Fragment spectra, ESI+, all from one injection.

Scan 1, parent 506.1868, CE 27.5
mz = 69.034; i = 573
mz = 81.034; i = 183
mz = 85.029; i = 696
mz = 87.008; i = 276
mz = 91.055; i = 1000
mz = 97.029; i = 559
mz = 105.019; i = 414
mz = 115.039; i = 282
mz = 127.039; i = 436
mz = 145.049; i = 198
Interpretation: Likely formula C21H28O13 ([M+NH4]+, ion C21H32NO13+).
Assigned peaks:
- 145.049 C6H9O4+
- 127.039 C6H7O3+
- 115.039 C5H7O3+
- 105.019 C3H5O4+
- 97.029 C5H5O2+
- 91.055 C7H7+
- 87.008 C3H3O3+
- 85.029 C4H5O2+
- 81.034 C5H5O+
- 69.034 C4H5O+

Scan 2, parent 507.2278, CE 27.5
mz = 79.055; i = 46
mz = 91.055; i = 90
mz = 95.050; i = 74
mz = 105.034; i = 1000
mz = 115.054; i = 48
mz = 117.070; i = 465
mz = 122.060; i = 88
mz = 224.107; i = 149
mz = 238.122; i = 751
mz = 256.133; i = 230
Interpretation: Putatively Asperphenamate (C32H30N2O4, [M+H]+): N(C(=O)c1ccccc1)C(COC(=O)C(Cc1ccccc1)NC(=O)c1ccccc1)Cc1ccccc1.
Assigned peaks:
- 256.133 C16H18NO2+
- 238.122 C16H16NO+ (*CC(Cc1ccccc1)NC(=O)c1ccccc1)
- 224.107 C15H14NO+ (*C(Cc1ccccc1)NC(=O)c1ccccc1)
- 122.060 C7H8NO+ (*NC(=O)c1ccccc1)
- 117.070 C9H9+
- 115.054 C9H7+
- 105.034 C7H5O+ benzoyl
- 95.050 C6H7O+
- 91.055 C7H7+ benzyl/tropylium
- 79.055 C6H7+ (*c1ccccc1)

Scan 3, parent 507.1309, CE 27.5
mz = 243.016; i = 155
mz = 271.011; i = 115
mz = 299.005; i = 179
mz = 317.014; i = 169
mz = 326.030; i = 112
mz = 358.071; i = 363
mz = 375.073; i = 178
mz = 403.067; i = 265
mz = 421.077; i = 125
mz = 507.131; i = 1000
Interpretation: No annotation.

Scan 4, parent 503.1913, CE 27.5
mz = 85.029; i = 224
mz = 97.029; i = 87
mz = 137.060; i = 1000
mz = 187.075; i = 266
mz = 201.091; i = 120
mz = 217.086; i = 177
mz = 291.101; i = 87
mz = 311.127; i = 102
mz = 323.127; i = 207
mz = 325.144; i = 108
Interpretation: The ion is C26H31O10+.
Assigned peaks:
- 325.144 C20H21O4+ (C6H10O6 lost)
- 323.127 C20H19O4+ (C6H12O6 lost)
- 311.127 C19H19O4+ (C7H12O6 lost)
- 291.101 C19H15O3+
- 217.086 C13H13O3+
- 201.091 C13H13O2+
- 187.075 C12H11O2+
- 137.060 C8H9O2+
- 97.029 C5H5O2+
- 85.029 C4H5O2+

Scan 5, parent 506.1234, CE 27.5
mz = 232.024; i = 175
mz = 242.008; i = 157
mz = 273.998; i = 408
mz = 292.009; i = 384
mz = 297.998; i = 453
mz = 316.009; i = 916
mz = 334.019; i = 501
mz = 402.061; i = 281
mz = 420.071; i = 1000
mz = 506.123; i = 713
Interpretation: No annotation.

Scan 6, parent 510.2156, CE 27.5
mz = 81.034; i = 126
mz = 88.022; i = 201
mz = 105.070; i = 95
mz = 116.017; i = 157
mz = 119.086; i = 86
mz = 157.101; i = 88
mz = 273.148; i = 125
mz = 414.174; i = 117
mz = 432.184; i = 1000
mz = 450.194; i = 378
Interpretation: The ion is C25H36NO8S+.
Assigned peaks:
- 450.194 C23H32NO6S+ (C2H4O2 lost)
- 432.184 C23H30NO5S+ (C2H6O3 lost)
- 414.174 C23H28NO4S+ (C2H8O4 lost)
- 273.148 C17H21O3+
- 157.101 C12H13+
- 119.086 C9H11+
- 116.017 C4H6NOS+
- 105.070 C8H9+
- 88.022 C3H6NS+
- 81.034 C5H5O+

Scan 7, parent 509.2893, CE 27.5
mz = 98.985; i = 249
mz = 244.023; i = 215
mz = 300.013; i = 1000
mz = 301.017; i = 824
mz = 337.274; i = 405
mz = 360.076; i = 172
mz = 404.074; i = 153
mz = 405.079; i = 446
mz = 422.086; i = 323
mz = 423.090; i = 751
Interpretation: Unassigned.

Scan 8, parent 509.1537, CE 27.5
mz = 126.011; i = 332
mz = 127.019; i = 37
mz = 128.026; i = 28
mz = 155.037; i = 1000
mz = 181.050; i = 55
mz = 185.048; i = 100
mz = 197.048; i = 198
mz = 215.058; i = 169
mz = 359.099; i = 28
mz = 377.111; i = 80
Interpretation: No annotation.

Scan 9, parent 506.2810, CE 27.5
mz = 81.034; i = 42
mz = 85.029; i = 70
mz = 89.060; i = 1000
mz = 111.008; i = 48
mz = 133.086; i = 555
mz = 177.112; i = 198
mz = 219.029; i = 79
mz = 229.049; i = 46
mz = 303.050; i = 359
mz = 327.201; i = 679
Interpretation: Likely formula C20H40O13 ([M+NH4]+, ion C20H44NO13+). Class: Organooxygen compounds.
Possible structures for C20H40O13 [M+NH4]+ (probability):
- 0.20 OCCOCCOCCOCCOCCOCCOCCOC1OC(CO)C(O)C(O)C1O (in silico)
- 0.80 not listed
Assigned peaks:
- 327.201 C14H31O8+ (C6H13NO5 lost)
- 229.049 C13H9O4+
- 219.029 C11H7O5+
- 177.112 C8H17O4+
- 133.086 C6H13O3+
- 111.008 C5H3O3+
- 89.060 C4H9O2+
- 85.029 C4H5O2+
- 81.034 C5H5O+

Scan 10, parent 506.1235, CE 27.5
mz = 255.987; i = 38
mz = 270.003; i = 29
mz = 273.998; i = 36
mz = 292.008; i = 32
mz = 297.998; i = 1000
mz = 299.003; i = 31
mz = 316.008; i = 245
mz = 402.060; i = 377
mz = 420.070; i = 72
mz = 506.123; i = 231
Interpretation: Not annotated.

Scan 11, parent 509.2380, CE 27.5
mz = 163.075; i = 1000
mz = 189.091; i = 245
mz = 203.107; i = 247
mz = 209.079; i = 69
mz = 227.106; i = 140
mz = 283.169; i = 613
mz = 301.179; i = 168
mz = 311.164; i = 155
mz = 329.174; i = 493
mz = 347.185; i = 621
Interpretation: The ion is C26H37O10+.
Assigned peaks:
- 347.185 C20H27O5+ (C6H10O5 lost)
- 329.174 C20H25O4+ (C6H12O6 lost)
- 311.164 C20H23O3+ (C6H14O7 lost)
- 301.179 C19H25O3+
- 283.169 C19H23O2+
- 227.106 C15H15O2+
- 203.107 C13H15O2+
- 189.091 C12H13O2+
- 163.075 C10H11O2+

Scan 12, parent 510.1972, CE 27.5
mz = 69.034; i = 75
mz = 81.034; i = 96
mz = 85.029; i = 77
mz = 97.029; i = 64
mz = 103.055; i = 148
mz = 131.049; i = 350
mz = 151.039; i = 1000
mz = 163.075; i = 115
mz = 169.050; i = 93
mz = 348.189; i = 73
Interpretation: Likely formula C24H28O11 ([M+NH4]+, ion C24H32NO11+).
Possible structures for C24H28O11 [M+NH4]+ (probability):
- 0.23 COc1cc(C(=O)OCC2OC(Oc3ccc(C=CCO)cc3OC)C(O)C(O)C2O)ccc1O (in silico)
- 0.77 not listed
Assigned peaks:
- 169.050 C8H9O4+
- 163.075 C10H11O2+
- 151.039 C8H7O3+
- 131.049 C9H7O+
- 103.055 C8H7+
- 97.029 C5H5O2+
- 85.029 C4H5O2+
- 81.034 C5H5O+
- 69.034 C4H5O+

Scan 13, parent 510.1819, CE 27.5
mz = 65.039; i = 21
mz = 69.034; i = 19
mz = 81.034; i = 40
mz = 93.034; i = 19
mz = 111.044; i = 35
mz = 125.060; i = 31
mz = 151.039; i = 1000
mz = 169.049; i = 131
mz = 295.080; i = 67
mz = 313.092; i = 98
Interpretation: Likely formula C20H28O14 ([M+NH4]+, ion C20H32NO14+).
Possible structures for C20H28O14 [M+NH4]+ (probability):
- 0.08 6-O-Vanilloylsucrose, COc1cc(C(=O)OCC2OC(OC3(CO)OC(CO)C(O)C3O)C(O)C(O)C2O)ccc1O
- 0.04 COc1cc(C(=O)OCC2OC(OC3OC(CO)C(O)C(O)C3O)C(O)C(O)C2O)ccc1O
- 0.88 not listed
Assigned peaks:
- 313.092 C14H17O8+ (C6H15NO6 lost)
- 169.049 C8H9O4+
- 151.039 C8H7O3+
- 81.034 C5H5O+

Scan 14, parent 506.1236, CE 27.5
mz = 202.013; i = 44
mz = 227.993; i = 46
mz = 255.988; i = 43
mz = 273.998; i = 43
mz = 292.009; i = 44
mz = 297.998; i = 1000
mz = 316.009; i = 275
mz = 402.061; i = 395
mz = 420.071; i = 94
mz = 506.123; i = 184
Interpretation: No annotation.

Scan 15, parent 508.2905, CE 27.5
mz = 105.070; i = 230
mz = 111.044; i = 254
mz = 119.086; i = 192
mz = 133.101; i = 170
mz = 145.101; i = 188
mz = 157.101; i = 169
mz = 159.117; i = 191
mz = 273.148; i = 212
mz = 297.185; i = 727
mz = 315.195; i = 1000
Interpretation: Likely formula C27H38O8 ([M+NH4]+, ion C27H42NO8+).
Assigned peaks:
- 315.195 C20H27O3+ (C7H15NO5 lost)
- 297.185 C20H25O2+
- 273.148 C17H21O3+
- 159.117 C12H15+
- 157.101 C12H13+
- 145.101 C11H13+
- 133.101 C10H13+
- 119.086 C9H11+
- 111.044 C6H7O2+
- 105.070 C8H9+

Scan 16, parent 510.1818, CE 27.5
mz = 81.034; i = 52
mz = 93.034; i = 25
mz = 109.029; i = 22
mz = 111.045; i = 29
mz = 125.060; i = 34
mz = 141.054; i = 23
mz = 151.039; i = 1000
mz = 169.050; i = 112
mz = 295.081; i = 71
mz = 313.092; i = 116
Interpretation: Likely formula C20H28O14 ([M+NH4]+, ion C20H32NO14+).
Possible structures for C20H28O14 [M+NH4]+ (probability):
- 0.08 6-O-Vanilloylsucrose, COc1cc(C(=O)OCC2OC(OC3(CO)OC(CO)C(O)C3O)C(O)C(O)C2O)ccc1O
- 0.04 COc1cc(C(=O)OCC2OC(OC3OC(CO)C(O)C(O)C3O)C(O)C(O)C2O)ccc1O
- 0.88 not listed
Assigned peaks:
- 313.092 C14H17O8+ (C6H15NO6 lost)
- 169.050 C8H9O4+
- 151.039 C8H7O3+
- 81.034 C5H5O+

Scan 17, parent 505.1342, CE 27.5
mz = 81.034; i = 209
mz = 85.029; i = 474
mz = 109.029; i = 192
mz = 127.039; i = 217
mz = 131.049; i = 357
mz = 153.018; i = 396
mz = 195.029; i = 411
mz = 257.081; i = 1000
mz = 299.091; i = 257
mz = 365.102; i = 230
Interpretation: Likely formula C24H24O12 ([M+H]+, ion C24H25O12+). Class: Flavonoids.
Possible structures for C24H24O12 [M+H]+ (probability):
- 0.18 O=C(O)CC(=O)OCC1OC(Oc2cc(O)c3c(c2)OC(c2ccccc2)CC3=O)C(O)C(O)C1O (in silico)
- 0.03 O=C(O)CC(=O)OCC1OC(Oc2cc(O)cc3c2C(=O)CC(c2ccccc2)O3)C(O)C(O)C1O (in silico)
- 0.79 not listed
Assigned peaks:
- 365.102 C21H17O6+ (C3H8O6 lost)
- 299.091 C17H15O5+
- 257.081 C15H13O4+
- 195.029 C9H7O5+
- 153.018 C7H5O4+
- 131.049 C9H7O+
- 127.039 C6H7O3+
- 109.029 C6H5O2+
- 85.029 C4H5O2+
- 81.034 C5H5O+

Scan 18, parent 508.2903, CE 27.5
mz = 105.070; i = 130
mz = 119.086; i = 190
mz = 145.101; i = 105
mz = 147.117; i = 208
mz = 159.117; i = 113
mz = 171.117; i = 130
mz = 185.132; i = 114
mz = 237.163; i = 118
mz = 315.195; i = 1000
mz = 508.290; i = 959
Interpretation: Likely formula C27H38O8 ([M+NH4]+, ion C27H42NO8+).
Assigned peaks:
- 508.290 C27H42NO8+ precursor
- 315.195 C20H27O3+ (C7H15NO5 lost)
- 237.163 C18H21+
- 185.132 C14H17+
- 171.117 C13H15+
- 159.117 C12H15+
- 147.117 C11H15+
- 145.101 C11H13+
- 119.086 C9H11+
- 105.070 C8H9+

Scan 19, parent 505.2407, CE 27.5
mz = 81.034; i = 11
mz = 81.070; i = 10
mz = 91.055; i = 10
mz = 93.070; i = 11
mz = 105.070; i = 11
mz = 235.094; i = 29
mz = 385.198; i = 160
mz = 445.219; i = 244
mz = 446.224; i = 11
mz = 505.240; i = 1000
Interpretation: Likely formula C25H38O9 ([M+Na]+, ion C25H38NaO9+).
Assigned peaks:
- 505.240 C25H38NaO9+ precursor
- 445.219 C23H34NaO7+ (C2H4O2 lost)
- 385.198 C21H30NaO5+ (C4H8O4 lost)
- 235.094 C11H16NaO4+
- 105.070 C8H9+
- 93.070 C7H9+
- 91.055 C7H7+
- 81.070 C6H9+
- 81.034 C5H5O+

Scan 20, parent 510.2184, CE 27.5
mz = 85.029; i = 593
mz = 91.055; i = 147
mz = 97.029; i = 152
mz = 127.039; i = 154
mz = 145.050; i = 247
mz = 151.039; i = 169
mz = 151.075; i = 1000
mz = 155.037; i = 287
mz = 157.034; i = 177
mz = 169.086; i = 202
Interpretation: The ion is C21H36NO13+.
Assigned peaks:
- 169.086 C9H13O3+
- 157.034 C3H9O7+
- 151.075 C9H11O2+
- 151.039 C8H7O3+
- 145.050 C6H9O4+
- 127.039 C6H7O3+
- 97.029 C5H5O2+
- 91.055 C7H7+
- 85.029 C4H5O2+

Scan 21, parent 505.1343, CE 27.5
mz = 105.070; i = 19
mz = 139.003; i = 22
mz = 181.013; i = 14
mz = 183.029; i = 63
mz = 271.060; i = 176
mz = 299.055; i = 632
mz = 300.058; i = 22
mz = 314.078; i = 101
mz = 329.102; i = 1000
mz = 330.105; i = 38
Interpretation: Likely formula C24H24O12 ([M+H]+, ion C24H25O12+).
Assigned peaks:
- 329.102 C18H17O6+ (C6H8O6 lost)
- 314.078 C17H14O6+•
- 299.055 C16H11O6+
- 271.060 C15H11O5+
- 183.029 C8H7O5+

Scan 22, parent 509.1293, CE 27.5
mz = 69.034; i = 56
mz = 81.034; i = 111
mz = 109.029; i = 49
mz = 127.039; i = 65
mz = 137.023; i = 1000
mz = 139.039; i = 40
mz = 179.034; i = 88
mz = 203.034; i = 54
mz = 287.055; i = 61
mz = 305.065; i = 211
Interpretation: Likely formula C23H24O13 ([M+H]+, ion C23H25O13+).
Assigned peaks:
- 305.065 C15H13O7+
- 287.055 C15H11O6+
- 203.034 C11H7O4+
- 179.034 C9H7O4+
- 139.039 C7H7O3+
- 137.023 C7H5O3+
- 127.039 C6H7O3+
- 109.029 C6H5O2+
- 81.034 C5H5O+
- 69.034 C4H5O+

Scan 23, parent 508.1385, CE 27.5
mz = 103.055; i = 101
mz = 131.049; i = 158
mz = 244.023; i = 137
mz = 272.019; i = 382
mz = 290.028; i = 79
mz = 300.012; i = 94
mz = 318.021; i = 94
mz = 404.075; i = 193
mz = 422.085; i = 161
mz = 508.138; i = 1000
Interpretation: Not annotated.

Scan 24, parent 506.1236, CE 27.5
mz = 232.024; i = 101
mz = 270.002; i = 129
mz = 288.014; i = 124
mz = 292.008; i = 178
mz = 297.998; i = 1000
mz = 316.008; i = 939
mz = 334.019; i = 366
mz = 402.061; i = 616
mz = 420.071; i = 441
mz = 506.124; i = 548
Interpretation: No confident match or formula.

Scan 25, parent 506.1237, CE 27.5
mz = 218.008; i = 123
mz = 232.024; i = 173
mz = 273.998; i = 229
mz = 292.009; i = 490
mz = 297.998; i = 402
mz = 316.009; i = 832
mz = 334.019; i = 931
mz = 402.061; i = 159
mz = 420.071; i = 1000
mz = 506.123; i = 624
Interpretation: Unknown.

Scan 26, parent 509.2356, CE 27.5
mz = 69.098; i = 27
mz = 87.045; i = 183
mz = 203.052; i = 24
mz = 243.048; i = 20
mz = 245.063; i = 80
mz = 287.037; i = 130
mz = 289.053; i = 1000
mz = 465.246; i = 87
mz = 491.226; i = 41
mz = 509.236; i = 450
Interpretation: Likely formula C24H38O10 ([M+Na]+, ion C24H38NaO10+).
Assigned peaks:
- 509.236 C24H38NaO10+ precursor
- 491.226 C24H36NaO9+ (H2O lost)
- 465.246 C23H38NaO8+ (CO2 lost)
- 289.053 C9H14NaO9+
- 287.037 C9H12NaO9+
- 245.063 C8H14NaO7+
- 87.045 C4H7O2+

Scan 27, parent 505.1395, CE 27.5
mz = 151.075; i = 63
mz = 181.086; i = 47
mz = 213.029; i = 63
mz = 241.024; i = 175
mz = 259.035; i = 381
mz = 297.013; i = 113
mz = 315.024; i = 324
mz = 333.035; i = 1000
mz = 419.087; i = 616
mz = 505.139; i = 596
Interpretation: Unassigned.

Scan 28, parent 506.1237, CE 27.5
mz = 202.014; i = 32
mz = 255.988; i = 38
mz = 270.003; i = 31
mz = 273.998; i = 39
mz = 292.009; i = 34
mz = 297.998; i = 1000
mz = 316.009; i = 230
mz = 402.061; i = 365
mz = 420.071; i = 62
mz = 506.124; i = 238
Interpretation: No confident match or formula.

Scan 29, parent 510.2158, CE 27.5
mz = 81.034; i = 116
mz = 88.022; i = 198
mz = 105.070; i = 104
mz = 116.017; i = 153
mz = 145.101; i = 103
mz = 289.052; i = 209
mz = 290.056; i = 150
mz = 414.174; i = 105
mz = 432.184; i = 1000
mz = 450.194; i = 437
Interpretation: The ion is C25H36NO8S+.
Assigned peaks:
- 450.194 C23H32NO6S+ (C2H4O2 lost)
- 432.184 C23H30NO5S+ (C2H6O3 lost)
- 414.174 C23H28NO4S+ (C2H8O4 lost)
- 145.101 C11H13+
- 116.017 C4H6NOS+
- 105.070 C8H9+
- 88.022 C3H6NS+
- 81.034 C5H5O+

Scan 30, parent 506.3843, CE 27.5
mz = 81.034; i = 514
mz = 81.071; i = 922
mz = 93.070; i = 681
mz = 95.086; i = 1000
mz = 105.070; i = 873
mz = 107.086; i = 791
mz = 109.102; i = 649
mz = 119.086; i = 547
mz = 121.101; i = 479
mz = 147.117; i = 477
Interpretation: Likely formula C30H48O5 ([M+NH4]+, ion C30H52NO5+).
Possible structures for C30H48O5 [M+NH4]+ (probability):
- 0.06 Asiatic Acid, CC1CCC2(C(=O)O)CCC3(C)C(=CCC4C5(C)CC(O)C(O)C(C)(CO)C5CCC43C)C2C1C
- 0.05 CC1(C)CCC2(C(=O)O)CCC3(C)C(=CCC4C(C)(CCC(=O)O)C(C(C)(C)O)CCC43C)C2C1
- 0.04 arjunic acid, CC1(C)CCC2(C(=O)O)CCC3(C)C(=CCC4C5(C)CC(O)C(O)C(C)(C)C5CCC43C)C2C1O
- 0.03 bayogenin, CC1(C)CCC2(C(=O)O)CCC3(C)C(=CCC4C5(C)CC(O)C(O)C(C)(CO)C5CCC43C)C2C1
- 0.03 nipponogenin E, CC1(CO)CCC2(C(=O)O)CCC3(C)C(=CCC4C5(C)CCC(O)C(C)(CO)C5CCC43C)C2C1
- 0.79 not listed
Assigned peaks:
- 147.117 C11H15+
- 121.101 C9H13+
- 119.086 C9H11+
- 109.102 C8H13+
- 107.086 C8H11+
- 105.070 C8H9+
- 95.086 C7H11+
- 93.070 C7H9+
- 81.071 C6H9+
- 81.034 C5H5O+

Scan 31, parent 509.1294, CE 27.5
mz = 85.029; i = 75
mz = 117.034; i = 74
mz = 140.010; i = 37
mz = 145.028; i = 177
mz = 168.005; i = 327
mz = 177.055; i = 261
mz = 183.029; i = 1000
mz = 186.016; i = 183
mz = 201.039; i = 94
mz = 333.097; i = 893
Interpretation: Likely formula C23H24O13 ([M+H]+, ion C23H25O13+).
Assigned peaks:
- 333.097 C17H17O7+ (C6H8O6 lost)
- 201.039 C8H9O6+
- 186.016 C7H6O6+•
- 183.029 C8H7O5+
- 177.055 C10H9O3+
- 168.005 C7H4O5+•
- 145.028 C9H5O2+
- 117.034 C8H5O+
- 85.029 C4H5O2+

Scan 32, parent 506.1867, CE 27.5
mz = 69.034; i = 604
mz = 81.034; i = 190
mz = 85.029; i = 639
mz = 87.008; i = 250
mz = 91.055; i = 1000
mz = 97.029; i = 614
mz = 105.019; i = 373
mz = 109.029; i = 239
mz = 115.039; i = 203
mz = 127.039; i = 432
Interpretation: Likely formula C21H28O13 ([M+NH4]+, ion C21H32NO13+).
Assigned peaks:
- 127.039 C6H7O3+
- 115.039 C5H7O3+
- 109.029 C6H5O2+
- 105.019 C3H5O4+
- 97.029 C5H5O2+
- 91.055 C7H7+
- 87.008 C3H3O3+
- 85.029 C4H5O2+
- 81.034 C5H5O+
- 69.034 C4H5O+

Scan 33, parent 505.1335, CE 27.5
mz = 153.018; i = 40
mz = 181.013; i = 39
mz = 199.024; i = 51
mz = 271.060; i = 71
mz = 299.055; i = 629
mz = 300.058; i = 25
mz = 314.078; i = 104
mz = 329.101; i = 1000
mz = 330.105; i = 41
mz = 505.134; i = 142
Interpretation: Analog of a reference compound (COc1cc(-c2oc3cc(OC4OC(C(=O)O)C(O)C(O)C4O)cc(O)c3c(=O)c2OC)ccc1O); mass difference -1.9793, +CH2 -O. That gives C24H24O12 ([M+H]+). The link is tentative.
Assigned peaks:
- 505.134 C24H25O12+ precursor
- 329.101 C18H17O6+ (C6H8O6 lost)
- 314.078 C17H14O6+•
- 299.055 C16H11O6+
- 271.060 C15H11O5+
- 153.018 C7H5O4+

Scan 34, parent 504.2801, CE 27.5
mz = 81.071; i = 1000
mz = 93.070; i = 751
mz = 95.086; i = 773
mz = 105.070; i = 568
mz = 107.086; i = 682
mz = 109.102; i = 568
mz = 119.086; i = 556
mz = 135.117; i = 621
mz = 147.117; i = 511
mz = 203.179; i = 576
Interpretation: Likely formula C24H38O10 ([M+NH4]+, ion C24H42NO10+).
Assigned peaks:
- 203.179 C15H23+
- 147.117 C11H15+
- 135.117 C10H15+
- 119.086 C9H11+
- 109.102 C8H13+
- 107.086 C8H11+
- 105.070 C8H9+
- 95.086 C7H11+
- 93.070 C7H9+
- 81.071 C6H9+

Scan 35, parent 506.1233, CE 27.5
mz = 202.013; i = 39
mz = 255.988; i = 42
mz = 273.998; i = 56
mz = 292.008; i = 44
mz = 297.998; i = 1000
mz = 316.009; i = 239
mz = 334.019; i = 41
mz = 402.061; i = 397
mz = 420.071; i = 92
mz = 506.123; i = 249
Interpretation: No annotation.

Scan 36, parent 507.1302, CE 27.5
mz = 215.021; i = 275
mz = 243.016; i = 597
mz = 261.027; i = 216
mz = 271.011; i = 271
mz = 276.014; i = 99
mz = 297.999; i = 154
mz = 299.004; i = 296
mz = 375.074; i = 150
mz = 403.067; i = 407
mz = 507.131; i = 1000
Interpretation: Unknown.

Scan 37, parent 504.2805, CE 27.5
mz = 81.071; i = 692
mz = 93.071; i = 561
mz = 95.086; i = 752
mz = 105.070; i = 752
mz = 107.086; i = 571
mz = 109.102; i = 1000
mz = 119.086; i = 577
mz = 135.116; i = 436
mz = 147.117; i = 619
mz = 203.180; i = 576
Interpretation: Likely formula C24H38O10 ([M+NH4]+, ion C24H42NO10+).
Assigned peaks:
- 203.180 C15H23+
- 147.117 C11H15+
- 135.116 C10H15+
- 119.086 C9H11+
- 109.102 C8H13+
- 107.086 C8H11+
- 105.070 C8H9+
- 95.086 C7H11+
- 93.071 C7H9+
- 81.071 C6H9+

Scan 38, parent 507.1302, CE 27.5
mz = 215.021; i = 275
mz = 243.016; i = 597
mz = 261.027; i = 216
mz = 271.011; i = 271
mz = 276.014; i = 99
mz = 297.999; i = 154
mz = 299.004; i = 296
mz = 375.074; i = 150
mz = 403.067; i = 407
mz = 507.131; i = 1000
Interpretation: No confident match or formula.

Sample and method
Source given for the study: Scutellaria barbata
MS platform: Q Exactive
Data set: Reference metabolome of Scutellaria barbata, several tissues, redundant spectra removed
